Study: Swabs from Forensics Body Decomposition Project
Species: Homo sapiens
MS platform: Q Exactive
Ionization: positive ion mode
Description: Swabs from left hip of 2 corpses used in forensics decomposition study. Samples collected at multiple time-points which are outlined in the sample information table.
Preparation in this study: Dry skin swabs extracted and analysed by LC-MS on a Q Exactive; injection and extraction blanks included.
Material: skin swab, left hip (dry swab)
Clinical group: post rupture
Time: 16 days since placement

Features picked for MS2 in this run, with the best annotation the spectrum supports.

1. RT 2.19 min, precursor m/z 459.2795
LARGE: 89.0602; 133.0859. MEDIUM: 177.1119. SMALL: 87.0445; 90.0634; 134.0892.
[M+H]+ of C20H42O11. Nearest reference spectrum decaethylene glycol, OCCOCCOCCOCCOCCOCCOCCOCCOCCOCCO; the fit is partial, so an isomer is as likely. Belongs to Organic oxygen compounds > Organooxygen compounds.
Peaks: 87.0445 C4H7O2+; 89.0602 C4H9O2+; 133.0859 C6H13O3+; 177.1119 C8H17O4+

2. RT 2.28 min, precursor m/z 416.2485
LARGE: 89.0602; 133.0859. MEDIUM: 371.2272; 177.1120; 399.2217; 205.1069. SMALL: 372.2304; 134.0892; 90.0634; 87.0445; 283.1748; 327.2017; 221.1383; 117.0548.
Likely formula C17H34O10 ([M+NH4]+, ion C17H38NO10+).
Peaks: 87.0445 C4H7O2+; 89.0602 C4H9O2+; 133.0859 C6H13O3+; 177.1120 C8H17O4+; 205.1069 C9H17O5+; 283.1748 C12H27O7+; 371.2272 C16H35O9+ loss of CH3NO; 399.2217 C17H35O10+ loss of NH3
Ranked candidates for C17H34O10 [M+NH4]+: O=COCCOCCOCCOCCOCCOCCOCCOCCO (in silico) 20%; other 80%

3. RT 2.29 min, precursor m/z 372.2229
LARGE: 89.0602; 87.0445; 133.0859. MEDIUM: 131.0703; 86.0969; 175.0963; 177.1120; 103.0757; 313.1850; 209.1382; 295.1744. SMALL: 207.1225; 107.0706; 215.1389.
Ion formula C15H34NO9+; adduct and structure open.
Peaks: 87.0445 C4H7O2+; 89.0602 C4H9O2+; 103.0757 C5H11O2+; 107.0706 C4H11O3+; 131.0703 C6H11O3+; 133.0859 C6H13O3+; 175.0963 C8H15O4+; 177.1120 C8H17O4+; 207.1225 C9H19O5+; 209.1382 C9H21O5+; 295.1744 C13H27O7+ loss of C2H7NO2; 313.1850 C13H29O8+ loss of C2H5NO

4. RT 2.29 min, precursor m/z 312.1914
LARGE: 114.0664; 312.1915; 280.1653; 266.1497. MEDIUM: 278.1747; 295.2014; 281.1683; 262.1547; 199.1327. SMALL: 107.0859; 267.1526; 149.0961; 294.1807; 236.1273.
Ion formula probably C15H26N3O4+.
Peaks: 107.0859 C8H11+; 114.0664 C4H8N3O+; 149.0961 C10H13O+; 199.1327 C11H19O3+; 236.1273 C13H18NO3+ loss of C2H8N2O; 262.1547 C14H20N3O2+ loss of CH6O2; 266.1497 C13H20N3O3+ loss of C2H6O; 280.1653 C14H22N3O3+ loss of CH4O; 294.1807 C15H24N3O3+ loss of H2O; 312.1915 C15H26N3O4+ (precursor)

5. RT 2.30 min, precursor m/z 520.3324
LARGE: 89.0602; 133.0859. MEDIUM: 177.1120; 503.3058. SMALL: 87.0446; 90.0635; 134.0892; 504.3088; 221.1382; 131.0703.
[M+NH4]+ of undecaethylene glycol (C22H46O12); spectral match. OCCOCCOCCOCCOCCOCCOCCOCCOCCOCCOCCO Isomers are not excluded.
Peaks: 87.0446 C4H7O2+; 89.0602 C4H9O2+; 131.0703 C6H11O3+; 133.0859 C6H13O3+; 177.1120 C8H17O4+; 221.1382 C10H21O5+; 503.3058 C22H47O12+ loss of NH3

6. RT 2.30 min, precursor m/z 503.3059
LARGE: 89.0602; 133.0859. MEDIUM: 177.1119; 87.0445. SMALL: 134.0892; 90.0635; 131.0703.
[M+H]+ of undecaethylene glycol (C22H46O12); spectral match. OCCOCCOCCOCCOCCOCCOCCOCCOCCOCCOCCO. Class: Organic oxygen compounds / Organooxygen compounds.
Peaks: 87.0445 C4H7O2+; 89.0602 C4H9O2+; 131.0703 C6H11O3+; 133.0859 C6H13O3+; 177.1119 C8H17O4+

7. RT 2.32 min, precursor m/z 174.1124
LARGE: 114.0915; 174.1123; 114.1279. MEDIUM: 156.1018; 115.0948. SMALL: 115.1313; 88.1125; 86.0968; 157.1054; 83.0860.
Likely formula C8H15NO3 ([M+H]+, ion C8H16NO3+).
Peaks: 88.1125 C5H14N+ loss of C3H2O3; 114.0915 C6H12NO+ loss of C2H4O2; 156.1018 C8H14NO2+ loss of H2O; 174.1123 C8H16NO3+ (precursor)
Ranked candidates for C8H15NO3 [M+H]+: 3-(3-methylbutylamino)-3-oxopropanoic acid, CC(C)CCNC(=O)CC(=O)O 11%; 3-oxo-3-(pentylamino)propanoic acid, CCCCCNC(=O)CC(=O)O 5%; other 84%

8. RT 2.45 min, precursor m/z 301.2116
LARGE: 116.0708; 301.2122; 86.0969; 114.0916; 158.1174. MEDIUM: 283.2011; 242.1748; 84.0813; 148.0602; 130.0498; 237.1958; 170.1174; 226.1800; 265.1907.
Ion formula C15H29N2O4+; adduct and structure open.
Peaks: 84.0813 C5H10N+; 86.0969 C5H12N+; 114.0916 C6H12NO+; 116.0708 C5H10NO2+; 130.0498 C5H8NO3+; 148.0602 C5H10NO4+; 158.1174 C8H16NO2+; 170.1174 C9H16NO2+; 226.1800 C13H24NO2+ loss of C2H5NO2; 237.1958 C14H25N2O+ loss of CH2O2 + H2O; 242.1748 C13H24NO3+ loss of C2H5NO; 265.1907 C15H25N2O2+ loss of 2 H2O; 283.2011 C15H27N2O3+ loss of H2O; 301.2122 C15H29N2O4+ (precursor)

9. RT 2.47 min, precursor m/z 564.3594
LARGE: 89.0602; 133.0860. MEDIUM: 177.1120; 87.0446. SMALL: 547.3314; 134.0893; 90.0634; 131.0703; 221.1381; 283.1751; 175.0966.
Level 2: dodecaethylene glycol | C24H50O13 | [M+NH4]+ | OCCOCCOCCOCCOCCOCCOCCOCCOCCOCCOCCOCCO Stereochemistry is not determined.
Peaks: 87.0446 C4H7O2+; 89.0602 C4H9O2+; 131.0703 C6H11O3+; 133.0860 C6H13O3+; 175.0966 C8H15O4+; 177.1120 C8H17O4+; 221.1381 C10H21O5+; 547.3314 C24H51O13+ loss of NH3

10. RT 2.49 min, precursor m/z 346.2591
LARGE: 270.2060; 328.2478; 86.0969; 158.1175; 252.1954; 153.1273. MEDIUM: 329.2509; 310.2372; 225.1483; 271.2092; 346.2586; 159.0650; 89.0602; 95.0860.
Likely formula C18H35NO5 ([M+H]+, ion C18H36NO5+).
Peaks: 86.0969 C5H12N+; 95.0860 C7H11+; 153.1273 C10H17O+; 158.1175 C8H16NO2+; 159.0650 C7H11O4+; 252.1954 C15H26NO2+ loss of C3H10O3; 270.2060 C15H28NO3+ loss of C3H8O2; 310.2372 C18H32NO3+ loss of 2 H2O; 328.2478 C18H34NO4+ loss of H2O; 346.2586 C18H36NO5+ (precursor)
Ranked candidates for C18H35NO5 [M+H]+: CC1CCCC(C)(O)CCCN(C)C(C)C(O)C(C)(O)COC1=O 6%; CC1CNC(C)C(O)C(C)(O)COC(=O)C(C)CCCC(C)(O)C1 3%; CCC1OC(=O)C(C)CCCC(C)(O)CCCNC(C)C(O)C1O 3%; other 88%

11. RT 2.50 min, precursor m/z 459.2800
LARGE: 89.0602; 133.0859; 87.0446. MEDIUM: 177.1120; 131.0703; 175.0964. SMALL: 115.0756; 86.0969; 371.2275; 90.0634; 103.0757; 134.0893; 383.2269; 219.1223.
Tentative: decaethylene glycol (C20H42O11, [M+H]+), OCCOCCOCCOCCOCCOCCOCCOCCOCCOCCO, or a close isomer. Belongs to Organic oxygen compounds > Organooxygen compounds.
Peaks: 87.0446 C4H7O2+; 89.0602 C4H9O2+; 131.0703 C6H11O3+; 133.0859 C6H13O3+; 175.0964 C8H15O4+; 177.1120 C8H17O4+; 219.1223 C10H19O5+; 371.2275 C16H35O9+ loss of C4H8O2

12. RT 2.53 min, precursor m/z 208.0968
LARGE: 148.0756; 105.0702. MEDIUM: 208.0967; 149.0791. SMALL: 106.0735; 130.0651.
Likely formula C11H13NO3 ([M+H]+, ion C11H14NO3+).
Peaks: 105.0702 C8H9+; 148.0756 C9H10NO+ loss of C2H4O2; 208.0967 C11H14NO3+ (precursor)
Ranked candidates for C11H13NO3 [M+H]+: methyl 2-oxo-2-(2-phenylethylamino)acetate, COC(=O)C(=O)NCCc1ccccc1 22%; 3-oxo-3-(2-phenylethylamino)propanoic acid, O=C(O)CC(=O)NCCc1ccccc1 (in silico) 14%; other 64%

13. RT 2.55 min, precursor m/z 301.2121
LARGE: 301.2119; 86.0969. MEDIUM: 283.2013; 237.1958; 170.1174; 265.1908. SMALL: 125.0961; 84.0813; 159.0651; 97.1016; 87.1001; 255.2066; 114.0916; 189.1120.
Ion formula probably C15H29N2O4+.
Peaks: 84.0813 C5H10N+; 86.0969 C5H12N+; 97.1016 C7H13+; 114.0916 C6H12NO+; 125.0961 C8H13O+; 159.0651 C7H11O4+; 170.1174 C9H16NO2+; 189.1120 C9H17O4+; 237.1958 C14H25N2O+ loss of CH2O2 + H2O; 255.2066 C14H27N2O2+ loss of CH2O2; 265.1908 C15H25N2O2+ loss of 2 H2O; 283.2013 C15H27N2O3+ loss of H2O; 301.2119 C15H29N2O4+ (precursor)

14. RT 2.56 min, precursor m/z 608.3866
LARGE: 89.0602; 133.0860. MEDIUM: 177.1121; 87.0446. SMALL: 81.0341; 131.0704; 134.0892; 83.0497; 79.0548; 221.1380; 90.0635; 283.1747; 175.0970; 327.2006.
[M+NH4]+ of C26H54O14. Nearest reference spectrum HO-PEG13-OH, OCCOCCOCCOCCOCCOCCOCCOCCOCCOCCOCCOCCOCCO; the fit is partial, so an isomer is as likely.
Peaks: 87.0446 C4H7O2+; 89.0602 C4H9O2+; 133.0860 C6H13O3+; 177.1121 C8H17O4+; 221.1380 C10H21O5+

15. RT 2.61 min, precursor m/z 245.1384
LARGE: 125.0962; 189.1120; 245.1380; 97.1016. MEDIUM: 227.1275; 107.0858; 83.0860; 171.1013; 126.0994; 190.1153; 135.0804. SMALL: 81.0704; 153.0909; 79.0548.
Ion formula C12H21O5+; adduct and structure open.
Peaks: 79.0548 C6H7+; 81.0704 C6H9+; 83.0860 C6H11+; 97.1016 C7H13+; 107.0858 C8H11+; 125.0962 C8H13O+; 135.0804 C9H11O+; 153.0909 C9H13O2+ loss of C3H8O3; 171.1013 C9H15O3+ loss of C3H6O2; 189.1120 C9H17O4+ loss of C3H4O; 227.1275 C12H19O4+ loss of H2O; 245.1380 C12H21O5+ (precursor)

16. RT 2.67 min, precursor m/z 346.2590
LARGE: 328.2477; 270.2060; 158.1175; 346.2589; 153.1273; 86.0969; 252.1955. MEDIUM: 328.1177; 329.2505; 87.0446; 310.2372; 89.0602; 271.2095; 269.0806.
Likely formula C18H35NO5 ([M+H]+, ion C18H36NO5+).
Peaks: 86.0969 C5H12N+; 87.0446 C4H7O2+; 153.1273 C10H17O+; 158.1175 C8H16NO2+; 252.1955 C15H26NO2+ loss of C3H10O3; 270.2060 C15H28NO3+ loss of C3H8O2; 310.2372 C18H32NO3+ loss of 2 H2O; 328.2477 C18H34NO4+ loss of H2O; 346.2589 C18H36NO5+ (precursor)
Ranked candidates for C18H35NO5 [M+H]+: CC1CCCC(C)(O)CCCN(C)C(C)C(O)C(C)(O)COC1=O 6%; CC1CNC(C)C(O)C(C)(O)COC(=O)C(C)CCCC(C)(O)C1 3%; CCC1OC(=O)C(C)CCCC(C)(O)CCCNC(C)C(O)C1O 3%; other 88%

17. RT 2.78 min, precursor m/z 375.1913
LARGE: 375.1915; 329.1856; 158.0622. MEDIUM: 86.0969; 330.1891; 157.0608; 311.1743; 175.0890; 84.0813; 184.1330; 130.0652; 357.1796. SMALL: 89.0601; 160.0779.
Likely formula C20H26N2O5 ([M+H]+, ion C20H27N2O5+).
Peaks: 84.0813 C5H10N+; 86.0969 C5H12N+; 130.0652 C9H8N+; 157.0608 C6H9N2O3+; 184.1330 C10H18NO2+; 311.1743 C19H23N2O2+ loss of CH2O2 + H2O; 329.1856 C19H25N2O3+ loss of CH2O2; 357.1796 C20H25N2O4+ loss of H2O; 375.1915 C20H27N2O5+ (precursor)

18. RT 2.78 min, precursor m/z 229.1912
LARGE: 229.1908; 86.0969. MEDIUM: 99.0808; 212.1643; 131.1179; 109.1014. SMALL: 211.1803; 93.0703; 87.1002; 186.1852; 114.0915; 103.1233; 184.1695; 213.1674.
Likely formula C12H24N2O2 ([M+H]+, ion C12H25N2O2+).
Peaks: 86.0969 C5H12N+; 93.0703 C7H9+; 99.0808 C6H11O+; 103.1233 C5H15N2+; 109.1014 C8H13+; 114.0915 C6H12NO+; 131.1179 C6H15N2O+ loss of C6H10O; 186.1852 C11H24NO+ loss of HNCO; 211.1803 C12H23N2O+ loss of H2O; 212.1643 C12H22NO2+ loss of NH3; 229.1908 C12H25N2O2+ (precursor)

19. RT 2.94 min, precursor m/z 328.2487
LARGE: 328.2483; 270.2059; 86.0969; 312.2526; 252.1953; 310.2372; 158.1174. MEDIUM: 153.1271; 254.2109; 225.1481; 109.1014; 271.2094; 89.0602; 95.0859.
Ion formula C18H34NO4+; adduct and structure open.
Peaks: 86.0969 C5H12N+; 95.0859 C7H11+; 109.1014 C8H13+; 153.1271 C10H17O+; 158.1174 C8H16NO2+; 225.1481 C13H21O3+; 252.1953 C15H26NO2+ loss of C3H8O2; 254.2109 C15H28NO2+ loss of C3H6O2; 270.2059 C15H28NO3+ loss of C3H6O; 310.2372 C18H32NO3+ loss of H2O; 328.2483 C18H34NO4+ (precursor)

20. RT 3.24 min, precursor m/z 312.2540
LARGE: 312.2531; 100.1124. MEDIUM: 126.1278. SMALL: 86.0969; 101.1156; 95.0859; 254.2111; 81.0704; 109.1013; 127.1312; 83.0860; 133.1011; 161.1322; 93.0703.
Ion formula probably C18H34NO3+.
Peaks: 81.0704 C6H9+; 83.0860 C6H11+; 86.0969 C5H12N+; 95.0859 C7H11+; 100.1124 C6H14N+; 109.1013 C8H13+; 126.1278 C8H16N+; 254.2111 C15H28NO2+ loss of C3H6O; 312.2531 C18H34NO3+ (precursor)

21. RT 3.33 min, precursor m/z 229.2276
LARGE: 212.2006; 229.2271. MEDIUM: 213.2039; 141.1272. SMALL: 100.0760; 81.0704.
Likely formula C13H28N2O ([M+H]+, ion C13H29N2O+). Class: Carboximidic acids and derivatives.
Peaks: 100.0760 C5H10NO+; 141.1272 C9H17O+ loss of C4H12N2; 212.2006 C13H26NO+ loss of NH3; 229.2271 C13H29N2O+ (precursor)
Ranked candidates for C13H28N2O [M+H]+: N-(4-aminobutyl)nonanamide, CCCCCCCCC(=O)NCCCCN (in silico) 12%; other 88%

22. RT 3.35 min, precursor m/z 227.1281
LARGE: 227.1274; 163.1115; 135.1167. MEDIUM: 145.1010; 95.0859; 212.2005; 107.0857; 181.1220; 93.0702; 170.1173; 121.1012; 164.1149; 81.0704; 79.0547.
Likely formula C12H18O4 ([M+H]+, ion C12H19O4+).
Peaks: 79.0547 C6H7+; 81.0704 C6H9+; 93.0702 C7H9+; 95.0859 C7H11+; 107.0857 C8H11+; 121.1012 C9H13+; 135.1167 C10H15+ loss of C2H4O4; 145.1010 C11H13+ loss of CH6O4; 163.1115 C11H15O+ loss of CH2O2 + H2O; 181.1220 C11H17O2+ loss of CH2O2; 227.1274 C12H19O4+ (precursor)

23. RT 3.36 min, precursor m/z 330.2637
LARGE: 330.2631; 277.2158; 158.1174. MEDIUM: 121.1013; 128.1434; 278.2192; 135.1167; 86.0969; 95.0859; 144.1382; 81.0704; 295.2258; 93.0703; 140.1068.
Ion formula C18H36NO4+; adduct and structure open.
Peaks: 81.0704 C6H9+; 93.0703 C7H9+; 95.0859 C7H11+; 121.1013 C9H13+; 135.1167 C10H15+; 158.1174 C8H16NO2+; 277.2158 C18H29O2+ loss of 2 H2O + NH3; 295.2258 C18H31O3+ loss of H2O + NH3; 330.2631 C18H36NO4+ (precursor)

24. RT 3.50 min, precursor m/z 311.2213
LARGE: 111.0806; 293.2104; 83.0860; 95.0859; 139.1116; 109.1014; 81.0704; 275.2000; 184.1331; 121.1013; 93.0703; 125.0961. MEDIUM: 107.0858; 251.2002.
The ion is best explained as C18H31O4+.
Peaks: 81.0704 C6H9+; 83.0860 C6H11+; 93.0703 C7H9+; 95.0859 C7H11+; 107.0858 C8H11+; 109.1014 C8H13+; 111.0806 C7H11O+; 121.1013 C9H13+; 125.0961 C8H13O+; 139.1116 C9H15O+; 251.2002 C16H27O2+ loss of C2H4O2; 275.2000 C18H27O2+ loss of 2 H2O; 293.2104 C18H29O3+ loss of H2O

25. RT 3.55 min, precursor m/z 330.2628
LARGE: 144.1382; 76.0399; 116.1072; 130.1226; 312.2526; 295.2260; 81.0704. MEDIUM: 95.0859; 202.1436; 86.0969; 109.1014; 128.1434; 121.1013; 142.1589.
Ion formula C18H36NO4+; adduct and structure open.
Peaks: 76.0399 C2H6NO2+; 81.0704 C6H9+; 86.0969 C5H12N+; 95.0859 C7H11+; 109.1014 C8H13+; 116.1072 C6H14NO+; 121.1013 C9H13+; 128.1434 C8H18N+; 130.1226 C7H16NO+; 142.1589 C9H20N+; 144.1382 C8H18NO+; 202.1436 C10H20NO3+; 295.2260 C18H31O3+ loss of H2O + NH3; 312.2526 C18H34NO3+ loss of H2O

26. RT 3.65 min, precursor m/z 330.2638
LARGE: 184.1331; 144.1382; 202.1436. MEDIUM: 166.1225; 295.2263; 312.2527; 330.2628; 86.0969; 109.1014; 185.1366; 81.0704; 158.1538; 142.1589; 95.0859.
Ion formula C18H36NO4+; adduct and structure open.
Peaks: 81.0704 C6H9+; 86.0969 C5H12N+; 95.0859 C7H11+; 109.1014 C8H13+; 142.1589 C9H20N+; 144.1382 C8H18NO+; 158.1538 C9H20NO+; 166.1225 C10H16NO+; 184.1331 C10H18NO2+; 202.1436 C10H20NO3+; 295.2263 C18H31O3+ loss of H2O + NH3; 312.2527 C18H34NO3+ loss of H2O; 330.2628 C18H36NO4+ (precursor)

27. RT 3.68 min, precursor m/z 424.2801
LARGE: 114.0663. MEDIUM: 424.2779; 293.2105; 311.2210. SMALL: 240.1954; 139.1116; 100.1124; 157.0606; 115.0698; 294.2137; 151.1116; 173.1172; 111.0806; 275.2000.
Ion formula probably C22H38N3O5+.
Peaks: 100.1124 C6H14N+; 114.0663 C4H8N3O+; 139.1116 C9H15O+; 151.1116 C10H15O+; 157.0606 C6H9N2O3+; 240.1954 C14H26NO2+; 293.2105 C18H29O3+; 424.2779 C22H38N3O5+ (precursor)

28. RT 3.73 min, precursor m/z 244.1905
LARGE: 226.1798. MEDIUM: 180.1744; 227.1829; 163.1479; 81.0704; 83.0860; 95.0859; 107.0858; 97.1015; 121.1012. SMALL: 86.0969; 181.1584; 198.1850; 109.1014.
Likely formula C13H25NO3 ([M+H]+, ion C13H26NO3+). Class: Fatty Acyls.
Peaks: 81.0704 C6H9+; 83.0860 C6H11+; 86.0969 C5H12N+; 95.0859 C7H11+; 97.1015 C7H13+; 107.0858 C8H11+; 109.1014 C8H13+; 121.1012 C9H13+; 163.1479 C12H19+ loss of CH7NO3; 180.1744 C12H22N+ loss of CH2O2 + H2O; 181.1584 C12H21O+ loss of CH5NO2; 198.1850 C12H24NO+ loss of CH2O2; 226.1798 C13H24NO2+ loss of H2O
Ranked candidates for C13H25NO3 [M+H]+: 13-amino-13-oxotridecanoic acid, NC(=O)CCCCCCCCCCCC(=O)O (in silico) 21%; other 79%

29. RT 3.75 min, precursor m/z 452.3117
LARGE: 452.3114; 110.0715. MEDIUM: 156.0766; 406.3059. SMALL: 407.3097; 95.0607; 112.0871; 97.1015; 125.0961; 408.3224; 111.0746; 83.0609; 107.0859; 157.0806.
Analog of FA 18:2 amide of histidine; mass difference +34.0055, +H2O2. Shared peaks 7, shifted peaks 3. Ion C24H42N3O5+, neutral C24H41N3O5. Suggests two hydroxyls across a double bond. The link is tentative.
Peaks: 83.0609 C4H7N2+; 95.0607 C5H7N2+; 110.0715 C5H8N3+; 112.0871 C5H10N3+; 156.0766 C6H10N3O2+; 406.3059 C23H40N3O3+ loss of CH2O2; 452.3114 C24H42N3O5+ (precursor)

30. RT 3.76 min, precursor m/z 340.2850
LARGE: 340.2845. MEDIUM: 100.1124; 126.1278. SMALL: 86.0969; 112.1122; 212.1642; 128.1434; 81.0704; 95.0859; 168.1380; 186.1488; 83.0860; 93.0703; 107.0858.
Ion formula probably C20H38NO3+.
Peaks: 81.0704 C6H9+; 83.0860 C6H11+; 86.0969 C5H12N+; 93.0703 C7H9+; 95.0859 C7H11+; 100.1124 C6H14N+; 107.0858 C8H11+; 112.1122 C7H14N+; 126.1278 C8H16N+; 128.1434 C8H18N+; 168.1380 C10H18NO+; 186.1488 C10H20NO2+; 212.1642 C12H22NO2+; 340.2845 C20H38NO3+ (precursor)

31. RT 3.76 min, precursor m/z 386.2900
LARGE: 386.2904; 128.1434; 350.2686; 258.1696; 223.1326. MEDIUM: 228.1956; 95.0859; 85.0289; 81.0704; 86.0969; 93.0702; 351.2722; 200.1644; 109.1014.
Likely formula C21H39NO5 ([M+H]+, ion C21H40NO5+).
Peaks: 81.0704 C6H9+; 85.0289 C4H5O2+; 86.0969 C5H12N+; 93.0702 C7H9+; 95.0859 C7H11+; 109.1014 C8H13+; 128.1434 C8H18N+; 200.1644 C11H22NO2+; 228.1956 C13H26NO2+; 258.1696 C13H24NO4+; 350.2686 C21H36NO3+ loss of 2 H2O; 386.2904 C21H40NO5+ (precursor)

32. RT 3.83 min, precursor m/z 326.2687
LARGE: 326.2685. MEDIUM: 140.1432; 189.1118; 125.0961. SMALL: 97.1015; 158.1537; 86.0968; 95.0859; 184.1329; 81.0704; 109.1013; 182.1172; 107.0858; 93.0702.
Ion formula C19H36NO3+; adduct and structure open.
Peaks: 81.0704 C6H9+; 86.0968 C5H12N+; 93.0702 C7H9+; 95.0859 C7H11+; 97.1015 C7H13+; 107.0858 C8H11+; 109.1013 C8H13+; 125.0961 C8H13O+; 140.1432 C9H18N+; 158.1537 C9H20NO+; 182.1172 C10H16NO2+; 184.1329 C10H18NO2+; 326.2685 C19H36NO3+ (precursor)

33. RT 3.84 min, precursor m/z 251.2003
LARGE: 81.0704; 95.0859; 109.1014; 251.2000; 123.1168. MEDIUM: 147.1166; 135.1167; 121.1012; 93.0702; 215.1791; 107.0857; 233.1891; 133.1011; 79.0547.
Ion formula C16H27O2+; adduct and structure open.
Peaks: 79.0547 C6H7+; 81.0704 C6H9+; 93.0702 C7H9+; 95.0859 C7H11+; 107.0857 C8H11+; 109.1014 C8H13+; 121.1012 C9H13+; 123.1168 C9H15+; 133.1011 C10H13+; 135.1167 C10H15+; 147.1166 C11H15+; 215.1791 C16H23+ loss of 2 H2O; 233.1891 C16H25O+ loss of H2O; 251.2000 C16H27O2+ (precursor)
